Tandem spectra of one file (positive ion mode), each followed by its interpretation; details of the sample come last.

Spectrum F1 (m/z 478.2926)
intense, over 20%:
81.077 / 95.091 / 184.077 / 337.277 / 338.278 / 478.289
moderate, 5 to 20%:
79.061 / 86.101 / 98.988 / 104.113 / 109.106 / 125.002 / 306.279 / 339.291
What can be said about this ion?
Composition C23H45NO7P+; not identified further. Class: Glycerophospholipids. (p = 0.95). It comes off at 174 s.
Peak assignments: 184.077 C12H10NO+ | 306.279 C20H36NO+ (C3H9O6P lost) | 337.277 C21H37O3+ (C2H8NO4P lost) | 339.291 C21H39O3+ (C2H6NO4P lost)

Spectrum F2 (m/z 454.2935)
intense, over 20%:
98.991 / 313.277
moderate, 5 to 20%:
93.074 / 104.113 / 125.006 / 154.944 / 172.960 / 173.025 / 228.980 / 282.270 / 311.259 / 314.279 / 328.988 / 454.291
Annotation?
LPE 16:0, C21H44NO7P, [M+H]+; lysophosphatidylethanolamine by its class-specific fragments. It comes off at 178 s.
Peak assignments: 311.259 C19H35O3+ (C2H10NO4P lost) | 313.277 C19H37O3+ (C2H8NO4P lost) | 454.291 C21H45NO7P+ precursor

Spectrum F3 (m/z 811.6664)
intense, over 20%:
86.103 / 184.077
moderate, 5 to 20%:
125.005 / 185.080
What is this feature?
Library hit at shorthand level: SM 42:3;O2 | C47H91N2O6P | [M+H]+. (sphingomyelin). It comes off at 236 s.
Peak assignments: 184.077 C12H10NO+

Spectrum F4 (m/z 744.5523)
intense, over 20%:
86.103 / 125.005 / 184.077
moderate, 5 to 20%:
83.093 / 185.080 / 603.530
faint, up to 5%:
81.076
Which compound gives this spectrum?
Composition C41H79NO8P+; not identified further. Class: Glycerophospholipids. (p = 1.00). It comes off at 251 s.
Peak assignments: 184.077 C12H10NO+

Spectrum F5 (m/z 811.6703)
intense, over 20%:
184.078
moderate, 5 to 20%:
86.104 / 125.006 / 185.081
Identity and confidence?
Likely formula C47H91N2O6P ([M+H]+, ion C47H92N2O6P+). Class: Sphingolipids. (p = 0.95). It comes off at 284 s.
Peak assignments: 184.078 C12H10NO+

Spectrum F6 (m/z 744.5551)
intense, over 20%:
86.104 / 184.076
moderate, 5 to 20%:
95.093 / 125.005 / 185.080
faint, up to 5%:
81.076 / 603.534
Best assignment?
Likely formula C41H78NO8P ([M+H]+, ion C41H79NO8P+). Class: Glycerophospholipids. (p = 0.94). It comes off at 293 s.
Peak assignments: 184.076 C12H10NO+ | 603.534 C39H71O4+ (C2H8NO4P lost)

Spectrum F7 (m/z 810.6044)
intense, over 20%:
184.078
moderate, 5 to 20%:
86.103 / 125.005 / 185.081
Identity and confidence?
Likely formula C46H84NO8P ([M+H]+, ion C46H85NO8P+). Class: Glycerophospholipids. (p = 0.95). It comes off at 310 s.
Peak assignments: 184.078 C12H10NO+

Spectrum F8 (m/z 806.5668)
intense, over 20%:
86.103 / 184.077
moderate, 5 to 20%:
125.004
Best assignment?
Likely formula C46H80NO8P ([M+H]+, ion C46H81NO8P+). Class: Glycerophospholipids. (p = 0.92). It comes off at 320 s.
Peak assignments: 184.077 C12H10NO+

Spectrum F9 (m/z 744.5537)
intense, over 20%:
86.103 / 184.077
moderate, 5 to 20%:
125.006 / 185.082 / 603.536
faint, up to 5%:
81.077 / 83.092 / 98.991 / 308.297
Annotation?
Composition C41H79NO8P+; not identified further. Class: Glycerophospholipids. (p = 1.00). It comes off at 321 s.
Peak assignments: 184.077 C12H10NO+ | 308.297 C20H38NO+ | 603.536 C39H71O4+ (C2H8NO4P lost)

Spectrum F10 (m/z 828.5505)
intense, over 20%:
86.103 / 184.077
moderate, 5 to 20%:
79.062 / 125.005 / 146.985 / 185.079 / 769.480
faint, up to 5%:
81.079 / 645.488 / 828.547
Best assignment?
Composition C46H80NNaO8P+; not identified further. Class: Glycerophospholipids. This ion alone may not settle the call. (p = 0.98). It comes off at 328 s.
Peak assignments: 146.985 C4H4O4P+ | 184.077 C12H10NO+ | 769.480 C43H71NaO8P+ (C3H9N lost) | 828.547 C46H80NNaO8P+ precursor

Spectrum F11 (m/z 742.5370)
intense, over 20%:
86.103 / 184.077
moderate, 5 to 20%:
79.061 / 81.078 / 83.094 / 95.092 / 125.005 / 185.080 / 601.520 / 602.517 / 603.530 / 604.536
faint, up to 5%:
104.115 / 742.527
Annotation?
Composition C41H77NO8P+; not identified further. Class: Glycerophospholipids. (p = 1.00). It comes off at 345 s.
Peak assignments: 184.077 C12H10NO+ | 601.520 C39H69O4+ (C2H8NO4P lost) | 602.517 C38H68NO4+ (C3H9O4P lost) | 604.536 C38H70NO4+ (C3H7O4P lost)

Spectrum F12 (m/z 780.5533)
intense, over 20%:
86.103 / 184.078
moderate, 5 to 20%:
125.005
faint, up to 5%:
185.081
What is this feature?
Composition C42H80NNaO8P+; not identified further. Class: Glycerophospholipids. This ion alone may not settle the call. (p = 0.98). It comes off at 348 s.
Peak assignments: 184.078 C12H10NO+

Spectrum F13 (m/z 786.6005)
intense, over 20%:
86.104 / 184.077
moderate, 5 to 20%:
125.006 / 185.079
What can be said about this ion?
Composition C44H85NO8P+; not identified further. Class: Glycerophospholipids. (p = 1.00). It comes off at 528 s.
Peak assignments: 184.077 C12H10NO+

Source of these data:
MS platform: impact
Method: organic extract, LC-MS positive
Run type: pooled QC
Data set: Leishmania major ear infection Apr 2017
Keywords: cutaneous leishmaniasis, ear
Repository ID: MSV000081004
